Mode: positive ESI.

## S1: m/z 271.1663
  84.0813;15 (C5H10N+)
  110.0842;4
  112.0760;11 (C6H10NO+)
  112.1124;12 (C7H14N+)
  138.0788;2
  179.1543;19 (C11H19N2+ (loss of C2H4O4))
  207.1492;7 (C12H19N2O+ (loss of CH2O2 + H2O))
  208.1327;3
  212.1476;5
  225.1597;100 (C12H21N2O2+ (loss of CH2O2))
  253.1546;67 (C13H21N2O3+ (loss of H2O))
  271.1660;19 (precursor)
Annotation?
Ion C13H23N2O4+, likely [M+H]+ of C13H22N2O4; structure open. Eluted at 1.5 min.
Ranked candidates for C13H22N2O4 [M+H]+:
CCC(C)C(NC(=O)C1CCCN(C=O)C1)C(=O)O (in silico) (7%)
3-methyl-2-[(7-oxoazepane-2-carbonyl)amino]pentanoic acid, CCC(C)C(NC(=O)C1CCCCC(=O)N1)C(=O)O (4%)
CC(C)CC(NC(=O)C1CCCN(C=O)C1)C(=O)O (in silico) (3%)
something else (86%)

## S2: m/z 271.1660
  84.0814;18 (C5H10N+)
  112.0761;100 (C6H10NO+)
  112.1121;3
  128.1072;4
  174.1126;12 (C8H16NO3+ (loss of C5H7NO))
  225.1598;11 (C12H21N2O2+ (loss of CH2O2))
  230.1582;3
  253.1546;4
  271.1652;43 (precursor)
What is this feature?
Ion C13H23N2O4+, likely [M+H]+ of C13H22N2O4; structure open. Eluted at 1.9 min.

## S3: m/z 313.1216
  86.0607;8 (C4H8NO+)
  86.0970;8 (C5H12N+)
  91.0548;16 (C7H7+)
  120.0811;14 (C8H10N+)
  130.0653;4 (C9H8N+)
  132.0810;16 (C9H10N+)
  143.1180;9 (C7H15N2O+)
  156.0809;6 (C11H10N+)
  158.0965;5 (C11H12N+)
  171.0766;4 (C7H11N2O3+)
  175.0867;43 (C10H11N2O+)
  178.0864;9 (C10H12NO2+)
  184.0759;12 (C12H10NO+)
  186.0915;11 (C12H12NO+)
  189.0871;5 (C7H13N2O4+)
  203.1180;31 (C12H15N2O+)
  221.0922;12 (C11H13N2O3+ (loss of C3H8OS))
  231.1129;8 (C13H15N2O2+ (loss of CH6O2S))
  249.1235;100 (C13H17N2O3+ (loss of CH4OS))
  267.1163;17 (C13H19N2O2S+ (loss of CH2O2))
  295.1768;8
  313.1219;15 (precursor)
Which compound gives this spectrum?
Ion C14H21N2O4S+, likely [M+H]+ of C14H20N2O4S; structure open. Eluted at 1.8 min.
Ranked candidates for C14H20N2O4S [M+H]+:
CS(=O)CCC(N)C(=O)NC(Cc1ccccc1)C(=O)O (in silico) (22%)
something else (78%)

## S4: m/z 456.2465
  86.0606;41 (C4H8NO+)
  86.0970;21 (C5H12N+)
  116.0710;63 (C5H10NO2+)
  127.0868;35 (C6H11N2O+)
  143.0816;27 (C6H11N2O2+)
  143.1180;10 (C7H15N2O+)
  155.0816;38 (C7H11N2O2+)
  171.0765;70 (C7H11N2O3+)
  173.0922;53 (C7H13N2O3+)
  183.1494;46 (C10H19N2O+)
  189.0872;7 (C7H13N2O4+)
  211.1442;15 (C11H19N2O2+)
  227.1391;5 (C11H19N2O3+)
  229.1184;13 (C10H17N2O4+)
  268.1298;12 (C12H18N3O4+)
  270.1449;26 (C12H20N3O4+)
  286.1404;100 (C12H20N3O5+)
  286.1760;25 (C13H24N3O4+)
  343.1617;5 (C14H23N4O6+)
  353.2187;21 (C17H29N4O4+)
  381.2137;13 (C18H29N4O5+ (loss of C2H5NO2))
  456.2476;47 (precursor)
What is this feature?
Ion C20H34N5O7+, likely [M+H]+ of C20H33N5O7; structure open. Eluted at 1.4 min.

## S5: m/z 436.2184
  119.0607;4 (C7H7N2+)
  123.0919;3 (C7H11N2+)
  131.0606;66 (C8H7N2+)
  148.0870;32 (C8H10N3+)
  149.0712;3 (C8H9N2O+)
  176.0820;3 (C9H10N3O+)
  194.0927;4 (C9H12N3O2+)
  214.0977;20 (C12H12N3O+)
  233.1395;3
  242.0926;4 (C13H12N3O2+)
  250.1187;13 (C12H16N3O3+)
  259.1190;3
  260.1031;57 (C13H14N3O3+)
  277.1297;60 (C13H17N4O3+)
  288.0977;9 (C14H14N3O4+)
  305.1245;6 (C14H17N4O4+)
  307.1766;16 (C15H23N4O3+)
  323.1352;15 (C14H19N4O5+)
  345.1922;3 (C18H25N4O3+ (loss of C2H5NO3))
  390.2137;8 (C19H28N5O4+ (loss of CH2O2))
  418.2086;10 (C20H28N5O5+ (loss of H2O))
  436.2192;100 (precursor)
Best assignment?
Ion C20H30N5O6+, likely [M+H]+ of C20H29N5O6; structure open. Eluted at 1.6 min.

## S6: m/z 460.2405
  86.0607;59 (C4H8NO+)
  86.0971;10 (C5H12N+)
  120.0658;3
  143.0817;26 (C6H11N2O2+)
  143.1181;13 (C7H15N2O+)
  159.0766;23 (C6H11N2O3+)
  171.0766;40 (C7H11N2O3+)
  171.1124;3
  177.0871;5 (C6H13N2O4+)
  187.1079;4
  189.0875;3
  272.1243;55 (C11H18N3O5+)
  290.1349;100 (C11H20N3O6+)
Identity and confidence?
Ion C19H34N5O8+, likely [M+H]+ of C19H33N5O8; structure open. Eluted at 1.5 min.

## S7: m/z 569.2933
  86.0606;12 (C4H8NO+)
  86.0971;3
  127.0868;6 (C6H11N2O+)
  132.0657;13 (C5H10NO3+)
  143.0816;6 (C6H11N2O2+)
  143.1180;5 (C7H15N2O+)
  155.0816;9 (C7H11N2O2+)
  171.0765;30 (C7H11N2O3+)
  229.1184;100 (C10H17N2O4+)
  268.1292;9 (C12H18N3O4+)
  286.1397;8 (C12H20N3O5+)
  399.1876;64 (C17H27N4O7+)
Identity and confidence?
Ion C25H41N6O9+, likely [M+H]+ of C25H40N6O9; structure open. Eluted at 1.6 min.
Ranked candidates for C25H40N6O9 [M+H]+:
CC(C)CC(NC(=O)CN)C(=O)N1CC(O)CC1C(=O)NCC(=O)N1CCCC1C(=O)N1CC(O)CC1C(=O)O (in silico) (8%)
CCC(C)C(NC(=O)CN)C(=O)N1CC(O)CC1C(=O)NCC(=O)N1CCCC1C(=O)N1CC(O)CC1C(=O)O (in silico) (3%)
something else (89%)

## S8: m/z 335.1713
  148.0869;2
  152.1070;2
  176.0818;100 (C9H10N3O+)
  204.0768;25 (C10H10N3O2+)
  289.1659;4 (C15H21N4O2+ (loss of CH2O2))
  335.1711;14 (precursor)
Identity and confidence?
The ion is C16H23N4O4+. Eluted at 1.4 min.

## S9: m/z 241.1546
  82.0657;5 (C5H8N+)
  84.0814;8 (C5H10N+)
  86.0970;7 (C5H12N+)
  96.0813;17 (C6H10N+)
  110.0717;3
  124.0760;3 (C7H10NO+)
  128.0708;2 (C6H10NO2+)
  141.0659;3 (C6H9N2O2+)
  142.0700;3
  144.1020;3 (C7H14NO2+ (loss of C5H7NO))
  152.1071;6 (C9H14NO+ (loss of C3H7NO2))
  167.1543;2 (C10H19N2+ (loss of C2H2O3))
  178.1226;7 (C11H16NO+ (loss of CH5NO2))
  195.1140;4 (C10H15N2O2+ (loss of C2H6O))
  195.1493;31 (C11H19N2O+ (loss of CH2O2))
  196.1527;8
  198.1128;3 (C10H16NO3+ (loss of C2H5N))
  223.1081;3
  223.1433;3 (C12H19N2O2+ (loss of H2O))
  224.1280;15 (C12H18NO3+ (loss of NH3))
  224.1475;3
  241.1546;100 (precursor)
Which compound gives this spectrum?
Ion C12H21N2O3+, likely [M+H]+ of C12H20N2O3; structure open. Eluted at 1.4 min.
Ranked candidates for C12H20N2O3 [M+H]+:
CCC(C)C(NC(=O)C1CCC=CN1)C(=O)O (in silico) (12%)
CCC(C)C(NC(=O)C(C)=C1CNC1)C(=O)O (5%)
CC(C(=O)NC(CC(C)C)C(=O)O)=C1CNC1 (4%)
C=C1CNC(C(=O)NC(C(=O)O)C(C)CC)C1 (in silico) (3%)
something else (76%)

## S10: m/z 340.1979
  84.0813;2
  110.0717;3 (C5H8N3+)
  110.0967;3 (C7H12N+)
  112.0872;4 (C5H10N3+)
  114.0552;2
  115.0869;2
  116.0709;3 (C5H10NO2+)
  138.0914;68 (C8H12NO+)
  140.1070;3
  156.0769;2
  158.0924;9 (C6H12N3O2+)
  166.0863;20 (C9H12NO2+)
  175.1190;18 (C6H15N4O2+)
  227.1389;3 (C11H19N2O3+)
  239.1502;2
  262.1546;1
  280.1656;2
  281.1497;6 (C14H21N2O4+ (loss of CH5N3))
  322.1886;5 (C15H24N5O3+ (loss of H2O))
  323.1718;2
  340.1977;100 (precursor)
What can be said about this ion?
Ion C15H26N5O4+, likely [M+H]+ of C15H25N5O4; structure open. Eluted at 1.3 min.

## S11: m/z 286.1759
  84.0814;16 (C5H10N+)
  86.0970;52 (C5H12N+)
  98.0969;8 (C6H12N+)
  99.1002;6
  116.0710;100 (C5H10NO2+)
  127.0868;62 (C6H11N2O+)
  143.1180;20 (C7H15N2O+)
  155.0816;40 (C7H11N2O2+)
  157.0972;9 (C7H13N2O2+)
  171.1129;8 (C8H15N2O2+)
  173.0923;67 (C7H13N2O3+)
  175.0979;9
  181.1335;5 (C10H17N2O+)
  183.1494;45 (C10H19N2O+)
  189.1236;7 (C8H17N2O3+ (loss of C5H7NO))
  211.1442;16 (C11H19N2O2+ (loss of C2H5NO2))
  215.1393;7 (C10H19N2O3+ (loss of C3H5NO))
  223.1433;7 (C12H19N2O2+ (loss of CH5NO2))
  229.1548;13 (C11H21N2O3+ (loss of C2H3NO))
  240.1788;16
  268.1661;8 (C13H22N3O3+ (loss of H2O))
  286.1767;44 (precursor)
Identity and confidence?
Ion C13H24N3O4+, likely [M+H]+ of C13H23N3O4; structure open. Eluted at 1.4 min.
Ranked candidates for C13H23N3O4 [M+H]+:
CC(C)CC(N)C(=O)NCC(=O)N1CCCC1C(=O)O (21%)
Gly-Leu-Pro, CC(C)CC(NC(=O)CN)C(=O)N1CCCC1C(=O)O (12%)
Ile-Gly-Pro, CCC(C)C(N)C(=O)NCC(=O)N1CCCC1C(=O)O (5%)
something else (62%)

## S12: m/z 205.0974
  118.0652;10 (C8H8N+ (loss of C3H5NO2))
  132.0807;4 (C9H10N+ (loss of C2H3NO2))
  144.0807;12 (C10H10N+ (loss of CH3NO2))
  146.0599;75 (C9H8NO+ (loss of C2H5NO))
  159.0915;8 (C10H11N2+ (loss of CH2O2))
  170.0598;5 (C11H8NO+ (loss of H2O + NH3))
  188.0704;100 (C11H10NO2+ (loss of NH3))
  205.0969;2 (precursor)
What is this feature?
[M+H]+ of Tryptophan (C11H12N2O2); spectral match. c1ccc2c(CC(N)C(=O)O)c[nH]c2c1 The isomer O=C(O)CNCc1c[nH]c2ccccc12 fits about as well. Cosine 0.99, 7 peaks. Eluted at 1.6 min.

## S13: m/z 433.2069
  84.0814;4 (C5H10N+)
  86.0607;66 (C4H8NO+)
  86.0970;5 (C5H12N+)
  114.0553;5 (C5H8NO2+)
  116.0710;82 (C5H10NO2+)
  120.0811;60 (C8H10N+)
  127.0868;7 (C6H11N2O+)
  132.0658;3
  142.0500;4 (C6H8NO3+)
  143.0817;21 (C6H11N2O2+)
  155.0817;5 (C7H11N2O2+)
  171.0766;46 (C7H11N2O3+)
  173.0923;91 (C7H13N2O3+)
  233.1287;30 (C13H17N2O2+)
  261.1235;31 (C14H17N2O3+)
  286.1399;100 (C12H20N3O5+)
  296.1241;6 (C13H18N3O5+)
  318.1449;11 (C16H20N3O4+)
  330.1456;4
  336.1173;7
  415.1995;4 (C21H27N4O5+ (loss of H2O))
  433.2094;53 (precursor)
Identity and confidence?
Ion C21H29N4O6+, likely [M+H]+ of C21H28N4O6; structure open. Eluted at 2.0 min.
Ranked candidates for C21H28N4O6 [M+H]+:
NC(Cc1ccccc1)C(=O)N1CC(O)CC1C(=O)NCC(=O)N1CCCC1C(=O)O (in silico) (22%)
something else (78%)

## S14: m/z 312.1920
  82.0658;20 (C5H8N+)
  84.0814;69 (C5H10N+)
  138.0915;5 (C8H12NO+)
  149.1074;6 (C9H13N2+)
  150.0914;17 (C9H12NO+)
  152.1071;3 (C9H14NO+)
  153.1023;4 (C8H13N2O+)
  167.1180;53 (C9H15N2O+)
  169.1336;5 (C9H17N2O+)
  178.0862;6 (C10H12NO2+)
  195.1130;64 (C10H15N2O2+)
  197.1286;5 (C10H17N2O2+)
  199.1077;9 (C9H15N2O3+)
  213.1234;12 (C10H17N2O3+ (loss of C5H9NO))
  215.1391;8 (C10H19N2O3+ (loss of C5H7NO))
  221.1647;5 (C13H21N2O+ (loss of C2H5NO3))
  249.1601;3 (C14H21N2O2+ (loss of CH5NO2))
  266.1863;21 (C14H24N3O2+ (loss of CH2O2))
  267.1708;7 (C14H23N2O3+ (loss of CH3NO))
  294.1817;9 (C15H24N3O3+ (loss of H2O))
  295.1653;15 (C15H23N2O4+ (loss of NH3))
  312.1918;100 (precursor)
Annotation?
The ion is C15H26N3O4+. Eluted at 1.6 min.

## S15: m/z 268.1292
  95.0609;4 (C5H7N2+)
  110.0716;100 (C5H8N3+)
  112.0873;2 (C5H10N3+)
  156.0769;58 (C6H10N3O2+)
  194.1289;5
  222.1238;19 (C11H16N3O2+ (loss of CH2O2))
  268.1293;54 (precursor)
What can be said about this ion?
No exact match. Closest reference: C4:0 N-Acyl Histidine, CCCC(=O)NC(Cc1c[nH]cn1)C(=O)O ([M+H]+ 226.1186), shifted by +42.0106 (+C2H2O). That gives C12H17N3O4 ([M+H]+). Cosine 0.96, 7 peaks. Eluted at 1.9 min.

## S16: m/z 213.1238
  83.0498;2 (C5H7O+)
  84.0814;3 (C5H10N+)
  86.0606;10 (C4H8NO+)
  86.0970;7 (C5H12N+)
  98.0605;2 (C5H8NO+)
  100.0761;10 (C5H10NO+)
  114.0553;21 (C5H8NO2+ (loss of C5H9NO))
  114.0915;1 (C6H12NO+ (loss of C4H5NO2))
  125.0712;3 (C6H9N2O+ (loss of C4H8O2))
  139.1230;2 (C8H15N2+ (loss of C2H2O3))
  140.1070;16 (C8H14NO+ (loss of C2H3NO2))
  140.1434;5
  150.0913;1 (C9H12NO+ (loss of CH5NO2))
  165.1023;2 (C9H13N2O+ (loss of CH4O2))
  167.1187;10 (C9H15N2O+ (loss of CH2O2))
  168.1020;2 (C9H14NO2+ (loss of CH3NO))
  168.1384;4
  185.1291;1
  185.1651;4
  195.1140;4 (C10H15N2O2+ (loss of H2O))
  196.0967;1 (C10H14NO3+ (loss of NH3))
  213.1235;100 (precursor)
Which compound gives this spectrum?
The ion is C10H17N2O3+. Eluted at 1.4 min.

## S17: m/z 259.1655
  84.0814;100 (C5H10N+)
  85.0654;5 (C5H9O+)
  86.0969;2 (C5H12N+)
  101.1078;8 (C5H13N2+)
  102.0918;3 (C5H12NO+)
  112.0761;2 (C6H10NO+)
  129.1025;53 (C6H13N2O+)
  130.0864;27 (C6H12NO2+)
  147.1129;16 (C6H15N2O2+)
  168.1384;5
  195.1494;11
  196.1333;2 (C11H18NO2+ (loss of CH5NO2))
  213.1600;2 (C11H21N2O2+ (loss of CH2O2))
  241.1547;6 (C12H21N2O3+ (loss of H2O))
  259.1654;77 (precursor)
What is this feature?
Level 3: related to the [M+H]+ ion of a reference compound, CCCC=CC(=O)NC(CCCCN)C(=O)O, with +O (+15.9949 Da). Formula C12H22N2O4, [M+H]+. Likely change: an extra oxygen (hydroxylated or oxidized form). The link is tentative. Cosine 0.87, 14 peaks. Eluted at 2.1 min.

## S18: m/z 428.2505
  116.0710;85 (C5H10NO2+)
  127.0868;4 (C6H11N2O+)
  129.1024;41 (C6H13N2O+)
  157.0973;35 (C7H13N2O2+)
  173.0922;100 (C7H13N2O3+)
  183.1492;2
  211.1441;13 (C11H19N2O2+)
  214.1187;8 (C9H16N3O3+)
  227.1393;5 (C11H19N2O3+)
  238.1550;4
  256.1656;14 (C12H22N3O3+)
  272.1606;29 (C12H22N3O4+)
  285.1922;9 (C13H25N4O3+)
  313.1870;15 (C14H25N4O4+)
  428.2529;2 (precursor)
Best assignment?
Ion C19H34N5O6+, likely [M+H]+ of C19H33N5O6; structure open. Likely class: Polypeptides. Eluted at 1.9 min.
Ranked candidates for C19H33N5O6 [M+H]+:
CC(C)C(NC(=O)CN)C(=O)NC(C(=O)NCC(=O)N1CCCC1C(=O)O)C(C)C (in silico) (13%)
CC(C)C(N)C(=O)NCC(=O)NC(C(=O)NCC(=O)N1CCCC1C(=O)O)C(C)C (in silico) (8%)
something else (79%)

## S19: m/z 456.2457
  86.0607;31 (C4H8NO+)
  86.0971;5 (C5H12N+)
  116.0710;39 (C5H10NO2+)
  127.0868;100 (C6H11N2O+)
  143.0817;16 (C6H11N2O2+)
  143.1180;8 (C7H15N2O+)
  155.0816;54 (C7H11N2O2+)
  171.0765;36 (C7H11N2O3+)
  173.0923;30 (C7H13N2O3+)
  268.1292;6 (C12H18N3O4+)
  286.1399;83 (C12H20N3O5+)
  302.1712;22 (C13H24N3O5+)
  325.1508;5 (C14H21N4O5+)
  399.2243;5 (C18H31N4O6+ (loss of C2H3NO))
  438.2349;3
  456.2456;18 (precursor)
Identity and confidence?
Ion C20H34N5O7+, likely [M+H]+ of C20H33N5O7; structure open. Eluted at 2.1 min.

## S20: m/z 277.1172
  84.0814;4
  86.0606;31 (C4H8NO+)
  86.0969;2
  91.0547;3
  107.0496;20 (C7H7O+)
  114.0553;14 (C5H8NO2+)
  119.0494;4
  125.0711;2
  136.0759;97 (C8H10NO+)
  147.0441;7 (C9H7O2+)
  170.0687;3
  171.0765;13 (C7H11N2O3+)
  185.1075;3
  186.0914;2
  195.1494;3
  231.1123;10 (C13H15N2O2+ (loss of CH2O2))
  241.1547;3
  249.1230;6 (C13H17N2O3+ (loss of CO))
  259.1073;4
  259.1656;3
  277.1185;100 (precursor)
Which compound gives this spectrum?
The ion is C14H17N2O4+. May be an in-source fragment. Eluted at 1.9 min.

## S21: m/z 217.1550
  86.0970;100 (C5H12N+)
  118.0866;5 (C5H12NO2+ (loss of C5H9NO))
  132.1021;85 (C6H14NO2+ (loss of C4H7NO))
  157.0762;7
  171.1493;26 (C9H19N2O+ (loss of CH2O2))
  199.0868;14
  217.1551;22 (precursor)
Annotation?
Ion C10H21N2O3+, likely [M+H]+ of C10H20N2O3; structure open. Eluted at 2.0 min.

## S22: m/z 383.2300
  84.0814;2
  86.0970;12 (C5H12N+)
  110.0717;3
  116.0710;33 (C5H10NO2+)
  127.0869;3
  173.0923;66 (C7H13N2O3+)
  183.1494;100 (C10H19N2O+)
  211.1443;36 (C11H19N2O2+)
  268.1657;14 (C13H22N3O3+)
  286.1761;6 (C13H24N3O4+ (loss of C5H7NO))
  296.1606;11 (C14H22N3O4+ (loss of C4H9NO))
  383.2307;26 (precursor)
Identity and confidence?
The ion is C18H31N4O5+. May be an in-source fragment. Eluted at 1.4 min.

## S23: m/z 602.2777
  86.0606;28 (C4H8NO+)
  86.0969;4
  143.0816;24 (C6H11N2O2+)
  143.1179;6 (C7H15N2O+)
  145.0608;6 (C5H9N2O3+)
  171.0764;79 (C7H11N2O3+)
  187.0714;7 (C7H11N2O4+)
  188.1030;6 (C7H14N3O3+)
  191.0662;39 (C6H11N2O5+)
  214.1186;10 (C9H16N3O3+)
  242.1135;52 (C10H16N3O4+)
  260.1240;3
  262.1033;14 (C9H16N3O6+)
  299.1351;4
  319.1247;4
  357.1404;18
  384.2243;9
  412.2192;10
  414.1619;5 (C16H24N5O8+)
  432.1726;100 (C16H26N5O9+)
  602.2769;3 (precursor)
Best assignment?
Ion C24H40N7O11+, likely [M+H]+ of C24H39N7O11; structure open. Eluted at 1.4 min.

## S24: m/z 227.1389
  82.0657;15 (C5H8N+)
  84.0813;2
  86.0606;6 (C4H8NO+)
  86.0970;36 (C5H12N+)
  113.0713;2
  114.0553;5 (C5H8NO2+)
  114.0917;4
  124.1123;3
  128.0708;5 (C6H10NO2+ (loss of C5H9NO))
  139.0866;3
  153.1386;26 (C9H17N2+ (loss of C2H2O3))
  154.1590;2
  163.1229;4
  181.0989;8
  181.1335;100 (C10H17N2O+ (loss of CH2O2))
  182.1539;5
  199.1442;3
  199.1805;2
  209.0920;2
  209.1283;3
  227.1391;77 (precursor)
Identity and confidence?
The ion is C11H19N2O3+. Likely class: Carboxylic acids and derivatives. Eluted at 1.3 min.

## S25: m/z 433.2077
  86.0606;65 (C4H8NO+)
  114.0553;5 (C5H8NO2+)
  116.0709;81 (C5H10NO2+)
  120.0810;58 (C8H10N+)
  127.0866;4
  142.0499;4
  143.0816;20 (C6H11N2O2+)
  154.0862;5 (C8H12NO2+)
  171.0765;47 (C7H11N2O3+)
  173.0922;97 (C7H13N2O3+)
  189.0871;3
  233.0948;2
  233.1285;29 (C13H17N2O2+)
  261.1234;31 (C14H17N2O3+)
  263.1390;17 (C14H19N2O3+)
  286.1398;100 (C12H20N3O5+)
  296.1242;6 (C13H18N3O5+)
  318.1450;11 (C16H20N3O4+)
  330.1448;4
  415.1974;4 (C21H27N4O5+ (loss of H2O))
  433.2085;59 (precursor)
Annotation?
Ion C21H29N4O6+, likely [M+H]+ of C21H28N4O6; structure open. Eluted at 1.4 min.
Ranked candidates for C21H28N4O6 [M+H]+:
NC(Cc1ccccc1)C(=O)N1CC(O)CC1C(=O)NCC(=O)N1CCCC1C(=O)O (in silico) (22%)
something else (78%)

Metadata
Species: Alteromonas
Instrument: Q Exactive
Run details: medium: iron-supplemented medium; genotype: wild type; extract: PPL SPE, not acidified
Project: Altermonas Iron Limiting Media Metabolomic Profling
